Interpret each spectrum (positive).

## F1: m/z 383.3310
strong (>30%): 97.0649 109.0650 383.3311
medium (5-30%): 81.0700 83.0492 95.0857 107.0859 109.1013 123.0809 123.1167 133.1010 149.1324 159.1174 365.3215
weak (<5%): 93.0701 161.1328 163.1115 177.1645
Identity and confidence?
Ion formula C27H43O+; adduct and structure open. Retention time: 10.9 min.
Chance of each structure for C27H42O [M+H]+: CC(C)=CCCC(C)C1CCC2C3CC=C4CC(=O)CCC4(C)C3CCC12C, p=30% | CCC(C)C=CC(C)C1CCC2C3CCC4=CC(=O)CCC4(C)C3CCC12C, p=6% | not listed, p=64%
Annotated peaks: 81.0700 = C6H9+ | 83.0492 = C5H7O+ | 95.0857 = C7H11+ | 97.0649 = C6H9O+ | 107.0859 = C8H11+ | 109.0650 = C7H9O+ | 109.1013 = C8H13+ | 123.0809 = C8H11O+ | 123.1167 = C9H15+ | 133.1010 = C10H13+ | 149.1324 = C11H17+ | 159.1174 = C12H15+ | 365.3215 = C27H41+ loss of H2O | 383.3311 = C27H43O+ precursor

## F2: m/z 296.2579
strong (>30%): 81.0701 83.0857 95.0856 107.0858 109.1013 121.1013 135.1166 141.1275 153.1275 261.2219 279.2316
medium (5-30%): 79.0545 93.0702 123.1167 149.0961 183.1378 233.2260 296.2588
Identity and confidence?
Ion formula C18H34NO2+; adduct and structure open. Retention time: 10.3 min.
Annotated peaks: 79.0545 = C6H7+ | 81.0701 = C6H9+ | 83.0857 = C6H11+ | 93.0702 = C7H9+ | 95.0856 = C7H11+ | 107.0858 = C8H11+ | 109.1013 = C8H13+ | 121.1013 = C9H13+ | 123.1167 = C9H15+ | 135.1166 = C10H15+ | 141.1275 = C9H17O+ | 149.0961 = C10H13O+ | 153.1275 = C10H17O+ | 183.1378 = C11H19O2+ | 233.2260 = C17H29+ loss of CH5NO2 | 261.2219 = C18H29O+ loss of H2O + NH3 | 279.2316 = C18H31O2+ loss of NH3 | 296.2588 = C18H34NO2+ precursor

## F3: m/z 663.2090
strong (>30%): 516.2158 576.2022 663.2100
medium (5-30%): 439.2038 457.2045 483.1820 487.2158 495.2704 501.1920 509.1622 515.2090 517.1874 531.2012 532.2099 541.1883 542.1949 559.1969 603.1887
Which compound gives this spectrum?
Unknown. Retention time: 11.1 min.

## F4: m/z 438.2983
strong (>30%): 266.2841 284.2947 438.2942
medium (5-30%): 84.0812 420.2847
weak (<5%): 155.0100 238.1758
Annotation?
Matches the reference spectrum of LPE O-16:1: C21H44NO6P, ion [M+H]+. Retention time: 10.3 min.
Annotated peaks: 84.0812 = C5H10N+ | 155.0100 = C3H8O5P+ | 266.2841 = C18H36N+ | 284.2947 = C18H38NO+ | 438.2942 = C21H45NO6P+ precursor

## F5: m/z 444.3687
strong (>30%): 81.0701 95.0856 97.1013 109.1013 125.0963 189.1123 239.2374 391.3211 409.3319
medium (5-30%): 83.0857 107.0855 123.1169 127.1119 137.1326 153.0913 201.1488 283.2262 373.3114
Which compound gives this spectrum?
C25H50NO5+; most likely C25H46O5 as [M+NH4]+. No structure assigned. Retention time: 11.1 min.
Chance of each structure for C25H46O5 [M+NH4]+: CCCCCCCCCCCCCCCC(=O)OC(=O)CCCCCCCC(=O)O (in silico), p=15% | not listed, p=85%
Annotated peaks: 81.0701 = C6H9+ | 83.0857 = C6H11+ | 95.0856 = C7H11+ | 97.1013 = C7H13+ | 107.0855 = C8H11+ | 109.1013 = C8H13+ | 123.1169 = C9H15+ | 125.0963 = C8H13O+ | 127.1119 = C8H15O+ | 137.1326 = C10H17+ | 153.0913 = C9H13O2+ | 189.1123 = C9H17O4+ | 201.1488 = C11H21O3+ | 239.2374 = C16H31O+ | 283.2262 = C17H31O3+ | 373.3114 = C25H41O2+ loss of H9NO3 | 391.3211 = C25H43O3+ loss of 2 H2O + NH3 | 409.3319 = C25H45O4+ loss of H2O + NH3

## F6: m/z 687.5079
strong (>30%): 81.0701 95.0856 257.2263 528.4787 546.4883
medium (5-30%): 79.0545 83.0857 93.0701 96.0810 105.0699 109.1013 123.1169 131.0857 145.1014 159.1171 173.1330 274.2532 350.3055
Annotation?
Ion formula C37H72N2O7P+; adduct and structure open. Retention time: 10.5 min.
Annotated peaks: 79.0545 = C6H7+ | 81.0701 = C6H9+ | 83.0857 = C6H11+ | 93.0701 = C7H9+ | 95.0856 = C7H11+ | 96.0810 = C6H10N+ | 105.0699 = C8H9+ | 109.1013 = C8H13+ | 123.1169 = C9H15+ | 131.0857 = C10H11+ | 145.1014 = C11H13+ | 159.1171 = C12H15+ | 173.1330 = C13H17+ | 257.2263 = C19H29+ | 274.2532 = C19H32N+ | 350.3055 = C22H40NO2+ | 528.4787 = C35H62NO2+ | 546.4883 = C35H64NO3+

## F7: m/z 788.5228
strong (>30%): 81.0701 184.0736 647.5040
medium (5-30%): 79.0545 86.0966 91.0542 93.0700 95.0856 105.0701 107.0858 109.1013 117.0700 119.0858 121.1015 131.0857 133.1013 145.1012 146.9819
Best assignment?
Ion formula C45H75NO8P+; adduct and structure open. Retention time: 10.8 min.
Annotated peaks: 79.0545 = C6H7+ | 81.0701 = C6H9+ | 86.0966 = C5H12N+ | 91.0542 = C7H7+ | 93.0700 = C7H9+ | 95.0856 = C7H11+ | 105.0701 = C8H9+ | 107.0858 = C8H11+ | 109.1013 = C8H13+ | 117.0700 = C9H9+ | 119.0858 = C9H11+ | 121.1015 = C9H13+ | 131.0857 = C10H11+ | 133.1013 = C10H13+ | 145.1012 = C11H13+ | 184.0736 = C5H15NO4P+ | 647.5040 = C43H67O4+

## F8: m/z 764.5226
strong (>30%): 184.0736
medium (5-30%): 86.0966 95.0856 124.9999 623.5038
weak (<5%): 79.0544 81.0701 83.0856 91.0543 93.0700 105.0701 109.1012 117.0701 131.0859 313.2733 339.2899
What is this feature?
Ion formula C43H75NO8P+; adduct and structure open. Retention time: 10.6 min.
Annotated peaks: 81.0701 = C6H9+ | 86.0966 = C5H12N+ | 91.0543 = C7H7+ | 95.0856 = C7H11+ | 124.9999 = C2H6O4P+ | 184.0736 = C5H15NO4P+ | 623.5038 = C41H67O4+

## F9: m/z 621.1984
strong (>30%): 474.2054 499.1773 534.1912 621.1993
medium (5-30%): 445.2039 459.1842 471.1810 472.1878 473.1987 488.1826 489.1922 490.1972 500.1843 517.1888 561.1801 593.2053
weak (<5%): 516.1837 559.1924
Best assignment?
Not annotated. Retention time: 10.8 min.

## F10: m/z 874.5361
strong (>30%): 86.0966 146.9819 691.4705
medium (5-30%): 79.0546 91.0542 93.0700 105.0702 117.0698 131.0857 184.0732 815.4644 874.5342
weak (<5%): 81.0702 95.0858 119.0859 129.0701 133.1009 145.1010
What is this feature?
[M+Na]+ of PC 42:11, C50H78NO8P. Retention time: 10.8 min.
Annotated peaks: 79.0546 = C6H7+ | 86.0966 = C5H12N+ | 91.0542 = C7H7+ | 93.0700 = C7H9+ | 95.0858 = C7H11+ | 105.0702 = C8H9+ | 117.0698 = C9H9+ | 119.0859 = C9H11+ | 131.0857 = C10H11+ | 146.9819 = C2H5NaO4P+ | 815.4644 = C47H69NaO8P+ loss of C3H9N | 874.5342 = C50H78NNaO8P+ precursor

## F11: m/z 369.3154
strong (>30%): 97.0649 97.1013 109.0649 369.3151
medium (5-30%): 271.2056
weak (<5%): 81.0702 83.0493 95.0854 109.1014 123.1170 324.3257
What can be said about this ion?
C26H41O+; most likely C26H40O as [M+H]+. No structure assigned. Class: Steroids and steroid derivatives. Retention time: 10.2 min.
Chance of each structure for C26H40O [M+H]+: 26,27-Dinorergosta-4,22-dien-3-one, CC(C)C=CC(C)C1CCC2C3CCC4=CC(=O)CCC4(C)C3CCC12C, p=32% | C=CCCCC(C)C1CCC2C3CCC4=CC(=O)CCC4(C)C3CCC12C, p=6% | not listed, p=62%
Annotated peaks: 97.0649 = C6H9O+ | 97.1013 = C7H13+ | 109.0649 = C7H9O+ | 271.2056 = C19H27O+ loss of C7H14 | 369.3151 = C26H41O+ precursor

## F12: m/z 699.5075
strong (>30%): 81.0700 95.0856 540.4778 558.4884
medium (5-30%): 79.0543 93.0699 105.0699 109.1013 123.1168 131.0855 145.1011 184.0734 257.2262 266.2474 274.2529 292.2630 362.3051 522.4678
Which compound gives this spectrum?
Ion formula C38H72N2O7P+; adduct and structure open. Retention time: 10.4 min.
Annotated peaks: 79.0543 = C6H7+ | 81.0700 = C6H9+ | 93.0699 = C7H9+ | 95.0856 = C7H11+ | 105.0699 = C8H9+ | 109.1013 = C8H13+ | 123.1168 = C9H15+ | 131.0855 = C10H11+ | 145.1011 = C11H13+ | 184.0734 = C5H15NO4P+ | 257.2262 = C19H29+ | 266.2474 = C17H32NO+ | 274.2529 = C19H32N+ | 292.2630 = C19H34NO+ | 362.3051 = C23H40NO2+ | 522.4678 = C36H60NO+ | 540.4778 = C36H62NO2+ | 558.4884 = C36H64NO3+

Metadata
Source given for the study: environmental samples
MS platform: Q Exactive
Sample: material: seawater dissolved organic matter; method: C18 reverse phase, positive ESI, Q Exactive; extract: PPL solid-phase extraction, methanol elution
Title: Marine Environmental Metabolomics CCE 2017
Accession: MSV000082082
